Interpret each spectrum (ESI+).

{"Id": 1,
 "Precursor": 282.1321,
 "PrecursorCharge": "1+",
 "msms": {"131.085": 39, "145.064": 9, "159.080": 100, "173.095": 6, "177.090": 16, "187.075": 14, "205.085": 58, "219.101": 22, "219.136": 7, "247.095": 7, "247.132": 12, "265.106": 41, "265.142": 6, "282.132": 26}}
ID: Likely formula C14H16O5 ([M+NH4]+, ion C14H20NO5+). It comes off at 7.7 min.
Chance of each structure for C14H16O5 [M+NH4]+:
  CC12CC3OC(=O)CC3C3C=C(CCC1O2)C(=O)O3, p=8%
  CC1=C2C(=O)OCC2(C)C23CCCC2(CC(=O)O3)O1, p=7%
  C=C1CCC23OC(=O)CC12C(=O)OCC3(C)C(C)=O, p=4%
  not listed, p=81%
Assigned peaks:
  282.132: C14H20NO5+ (precursor)
  265.106: C14H17O5+ (NH3 lost)
  247.095: C14H15O4+ (H2O + NH3 lost)
  219.101: C13H15O3+ (CH5NO2 lost)
  205.085: C12H13O3+ (C2H7NO2 lost)
  187.075: C12H11O2+ (C2H9NO3 lost)
  177.090: C11H13O2+
  173.095: C12H13O+
  159.080: C11H11O+
  145.064: C10H9O+
  131.085: C10H11+

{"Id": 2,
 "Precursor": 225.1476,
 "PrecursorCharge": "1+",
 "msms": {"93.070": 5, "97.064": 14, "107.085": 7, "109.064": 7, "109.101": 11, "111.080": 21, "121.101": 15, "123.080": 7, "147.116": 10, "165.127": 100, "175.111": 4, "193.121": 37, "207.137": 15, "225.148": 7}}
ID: Likely formula C13H20O3 ([M+H]+, ion C13H21O3+). It comes off at 7.7 min.
Assigned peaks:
  225.148: C13H21O3+ (precursor)
  207.137: C13H19O2+ (H2O lost)
  193.121: C12H17O2+ (CH4O lost)
  165.127: C11H17O+ (C2H4O2 lost)
  147.116: C11H15+ (C2H6O3 lost)
  123.080: C8H11O+
  121.101: C9H13+
  111.080: C7H11O+
  109.101: C8H13+
  109.064: C7H9O+
  107.085: C8H11+
  97.064: C6H9O+
  93.070: C7H9+

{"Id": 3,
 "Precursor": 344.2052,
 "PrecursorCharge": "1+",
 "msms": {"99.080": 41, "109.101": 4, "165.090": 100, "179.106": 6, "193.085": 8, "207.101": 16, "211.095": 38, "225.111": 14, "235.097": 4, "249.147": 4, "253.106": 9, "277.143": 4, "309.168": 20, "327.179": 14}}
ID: Likely formula C17H26O6 ([M+NH4]+, ion C17H30NO6+). It comes off at 7.7 min.
Assigned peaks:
  327.179: C17H27O6+ (NH3 lost)
  309.168: C17H25O5+ (H2O + NH3 lost)
  249.147: C15H21O3+ (C2H9NO3 lost)
  225.111: C12H17O4+
  211.095: C11H15O4+
  179.106: C11H15O2+
  165.090: C10H13O2+
  109.101: C8H13+
  99.080: C6H11O+

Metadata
Source given for the study: environmental samples
Mass spectrometer: Q Exactive
Setting: Amazon rain-forest soil
Extract: solid phase extraction (PPL), methanol
Material: soil dissolved organic matter
Method: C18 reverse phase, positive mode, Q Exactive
Data set: Soil DOM
